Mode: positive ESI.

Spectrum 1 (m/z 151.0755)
123.0806 100 C8H11O+ (CO lost)
128.0195 36
100.0244 22
105.0699 16 C8H9+ (CH2O2 lost)
93.0699 15 C7H9+ (C2H2O2 lost)
95.0855 12 C7H11+ (C2O2 lost)
110.0089 11
124.0839 11
128.9510 10
82.0139 8
151.0756 8 C9H11O2+ (precursor)
86.9928 7
105.0033 6
55.9349 5
111.0806 5
129.0199 5
67.0545 4 C5H7+ (C4H4O2 lost)
68.9824 4
146.9614 4
118.0350 3
130.0171 3
88.9684 3
Result: The ion is C9H11O2+. Confidence 0.96. RT 2.2 min.

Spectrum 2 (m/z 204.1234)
60.0448 100
169.0861 81 C9H13O3+ (H2O + NH3 lost)
111.0442 80 C6H7O2+ (C3H11NO2 lost)
187.0968 75 C9H15O4+ (NH3 lost)
101.0598 71 C5H9O2+ (C4H9NO2 lost)
109.0650 68 C7H9O+ (C2H9NO3 lost)
163.9403 56
128.9510 47
123.0806 42 C8H11O+ (CH7NO3 lost)
129.0548 41 C6H9O3+ (C3H9NO lost)
85.0285 40 C4H5O2+ (C5H13NO2 lost)
137.0601 34 C8H9O2+ (CH9NO2 lost)
151.0755 30 C9H11O2+ (2 H2O + NH3 lost)
176.9721 27
141.0914 21 C8H13O2+ (CH5NO2 lost)
146.9617 19
146.0602 18
188.0708 18
55.0548 16 C4H7+ (C5H11NO4 lost)
55.9349 16
105.9349 15
204.1235 15 C9H18NO4+ (precursor)
Result: The ion is C9H18NO4+. Confidence 0.98. RT 2.2 min.

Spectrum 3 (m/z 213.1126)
177.0912 100 C11H13O2+ (2 H2O lost)
88.0758 35
213.1127 31 C11H17O4+ (precursor)
195.1021 31 C11H15O3+ (H2O lost)
137.0602 28 C8H9O2+ (C3H8O2 lost)
149.0963 25 C10H13O+ (CH2O2 + H2O lost)
109.0650 23 C7H9O+ (C4H8O3 lost)
95.0492 21 C6H7O+ (C5H10O3 lost)
159.0805 18 C11H11O+ (3 H2O lost)
178.0948 18
149.9610 17
100.1122 14
107.0855 14 C8H11+ (C3H6O4 lost)
91.0543 13 C7H7+ (C4H10O4 lost)
167.1069 12 C10H15O2+ (CH2O2 lost)
93.0699 12 C7H9+ (C4H8O4 lost)
172.9774 11
128.9508 10
135.0809 9 C9H11O+ (C2H6O3 lost)
95.0856 9 C7H11+ (C4H6O4 lost)
131.0858 8 C10H11+ (CH6O4 lost)
163.0755 8 C10H11O2+ (CH6O2 lost)
Result: The ion is C11H17O4+. Confidence 1.00. RT 2.2 min.

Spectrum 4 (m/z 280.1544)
85.0285 100 C4H5O2+ acylcarnitine marker
280.1545 47 C15H22NO4+ (precursor)
60.0812 13 C3H10N+ protonated trimethylamine
221.0810 8 C12H13O4+ from *CC(CC(=O)O)OC(=O)Cc1ccccc1
91.0542 6 C7H7+ benzyl/tropylium
86.0319 5
144.1021 3 C7H14NO2+ (C8H8O2 lost)
Result: Phenylacetyl-carnitine, C15H22NO4, [M]+, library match (level 2). SMILES C[N+](C)(C)CC(CC(=O)O)OC(=O)Cc1ccccc1. RT 2.2 min.

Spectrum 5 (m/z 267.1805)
89.0598 100 C4H9O2+ (C8H18O4 lost)
59.0496 61 C3H7O+
113.9639 35
133.0863 30 C6H13O3+ (C6H14O3 lost)
103.0755 23 C5H11O2+ (C7H16O4 lost)
140.0008 16
147.1019 16 C7H15O3+ (C5H12O3 lost)
90.0631 6
116.9847 5
131.9746 5
151.0965 5 C6H15O4+ (C6H12O2 lost)
122.0965 4
101.0598 4
72.9374 3
117.0548 3
Result: Ion C12H27O6+, likely [M+H]+ of C12H26O6; structure open. Likely class: Organooxygen compounds. Confidence 0.96. RT 2.3 min.
Chance of each structure for C12H26O6 [M+H]+: 0.08 CC(O)COCCOCCOCCOCC(C)O; 0.05 CC(CO)OCCOCCOCCOC(C)CO; 0.05 OCCCOCCOCCOCCOCCCO; 0.04 CC(CO)OCC(C)OCCOCCOCCO (in silico); 0.03 CC(O)COC(C)COCCOCCOCCO (in silico); 0.75 not listed

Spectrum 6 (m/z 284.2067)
89.0597 100 C4H9O2+ (C8H21NO4 lost)
59.0496 45 C3H7O+
267.1802 41 C12H27O6+ (NH3 lost)
103.0754 36 C5H11O2+ (C7H19NO4 lost)
133.0863 29 C6H13O3+ (C6H17NO3 lost)
147.1018 24 C7H15O3+ (C5H15NO3 lost)
128.9510 6
87.0441 6 C4H7O2+ (C8H23NO4 lost)
113.9639 5
101.0597 5 C5H9O2+ (C7H21NO4 lost)
191.1277 4 C9H19O4+ (C3H11NO2 lost)
151.0965 4 C6H15O4+ (C6H15NO2 lost)
165.1123 4
90.0632 4
268.1834 3
Result: Ion C12H30NO6+, likely [M+NH4]+ of C12H26O6; structure open. Likely class: Organooxygen compounds. Confidence 0.99. RT 2.3 min.
Chance of each structure for C12H26O6 [M+NH4]+: 0.05 CC(CO)OCC(C)OCCOCCOCCO (in silico); 0.05 CC(O)COC(C)COCCOCCOCCO (in silico); 0.03 COCCOCCOCCOCCOC(C)CO; 0.87 not listed

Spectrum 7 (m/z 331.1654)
254.1176 100 C16H16NO2+ (C2H7NO2 lost)
239.1178 24 C15H15N2O+ (C3H8O3 lost)
282.1125 21 C17H16NO3+ (CH7NO lost)
331.1653 20 C18H23N2O4+ (precursor)
255.1209 18
299.1390 16 C17H19N2O3+ (CH4O lost)
296.1282 13 C18H18NO3+ (H2O + NH3 lost)
224.1070 7 C15H14NO+ (C3H9NO3 lost)
281.1285 7 C17H17N2O2+ (CH6O2 lost)
314.1389 5 C18H20NO4+ (NH3 lost)
240.1021 5 C15H14NO2+ (C3H9NO2 lost)
212.1072 4 C14H14NO+ (C4H9NO3 lost)
226.1225 4 C15H16NO+ (C3H7NO3 lost)
236.1069 4
283.1163 4
253.1337 4
226.1101 4
239.0948 3
271.1443 3
297.1313 3
240.1211 3
300.1427 3
Result: Ion C18H23N2O4+, likely [M+H]+ of C18H22N2O4; structure open. Confidence 0.82. RT 2.3 min.

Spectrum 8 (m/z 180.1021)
122.0967 100 C8H12N+ (C2H2O2 lost)
180.1022 71 C10H14NO2+ (precursor)
134.0968 54 C9H12N+ (CH2O2 lost)
162.0914 37 C10H12NO+ (H2O lost)
112.9669 10
147.0681 10 C9H9NO+•
111.9686 9
107.0857 7 C8H11+ (C2H3NO2 lost)
123.0999 6
119.0857 6 C9H11+ (CH3NO2 lost)
120.0810 5 C8H10N+ (C2H4O2 lost)
163.0948 5
140.9621 4
116.9721 4
135.1000 4
117.0700 3
139.9637 3
123.0806 3
Result: Ion C10H14NO2+, likely [M+H]+ of C10H13NO2; structure open. Likely class: Benzene and substituted derivatives. Confidence 0.99. RT 2.3 min.

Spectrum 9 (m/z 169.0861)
95.0856 100 C7H11+ (C2H2O3 lost)
123.0807 86 C8H11O+ (CH2O2 lost)
81.0700 51 C6H9+ (C3H4O3 lost)
109.0650 36 C7H9O+ (C2H4O2 lost)
79.0544 35 C6H7+ (C3H6O3 lost)
169.0861 24 C9H13O3+ (precursor)
105.0700 18 C8H9+ (CH2O2 + H2O lost)
111.0442 18 C6H7O2+ (C3H6O lost)
128.9714 17
125.1076 16
151.0755 14 C9H11O2+ (H2O lost)
146.9819 12
124.1125 11
67.0546 10 C5H7+ (C4H6O3 lost)
127.0756 8 C7H11O2+ (C2H2O lost)
124.0839 8
96.0889 7
100.1121 6
128.0196 5
93.0700 5 C7H9+ (C2H4O3 lost)
140.1313 4
126.1280 4
Result: The ion is C9H13O3+. Confidence 1.00. RT 2.4 min.

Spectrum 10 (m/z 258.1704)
85.0285 100 C4H5O2+ (C9H19NO2 lost)
258.1700 35 C13H24NO4+ (precursor)
74.0967 14 C4H12N+ (C9H12O4 lost)
60.0812 14 C3H10N+ (C10H14O4 lost)
199.0970 11 C10H15O4+ (C3H9N lost)
86.0317 4
Result: Fragments are those of a acylcarnitine. Mass fits CAR 6:1, C13H23NO4, as [M+H]+. RT 2.4 min.

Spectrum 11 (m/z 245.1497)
130.0502 100 C5H8NO3+ from *C(CCC(N)=O)C(=O)O
129.0661 34 C5H9N2O2+ (C6H12O2 lost)
147.0767 29 C5H11N2O3+ from *NC(CCC(N)=O)C(=O)O
84.0445 21 C4H6NO+ (C7H15NO3 lost)
116.1071 15 C6H14NO+ from *NC(=O)CCCCC
83.0605 11 C4H7N2+ (C7H14O4 lost)
101.0710 9 C4H9N2O+ (C7H12O3 lost)
124.0873 8
71.0858 8 C5H11+ from *CCCCC
131.0536 6
99.0806 5 C6H11O+ from *C(=O)CCCCC
61.0401 4
123.0806 4
221.9306 3
Result: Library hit: CCCCCC(=O)NC(CCC(N)=O)C(=O)O; C11H20N2O4; [M+H]+. RT 2.4 min.

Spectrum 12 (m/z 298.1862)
103.0391 100 C4H7O3+ (C8H21NO4 lost)
59.0496 36 C3H7O+
117.0548 18 C5H9O3+ (C7H19NO4 lost)
103.0754 13 C5H11O2+ (C7H17NO5 lost)
89.0598 13 C4H9O2+
281.1596 8 C12H25O7+ (NH3 lost)
147.0655 6 C6H11O4+ (C6H17NO3 lost)
133.0863 4
147.1021 4
Result: Ion C12H28NO7+, likely [M+NH4]+ of C12H24O7; structure open. Likely class: Carboxylic acids and derivatives. Confidence 1.00. RT 2.4 min.
Chance of each structure for C12H24O7 [M+NH4]+: 0.25 COCCOCCOCCOCCOCC(=O)OC; 0.07 COCCOCCOCCOCC(=O)OCCOC (in silico); 0.68 not listed

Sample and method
Organism or sample type: Homo sapiens
MS platform: Q Exactive
Study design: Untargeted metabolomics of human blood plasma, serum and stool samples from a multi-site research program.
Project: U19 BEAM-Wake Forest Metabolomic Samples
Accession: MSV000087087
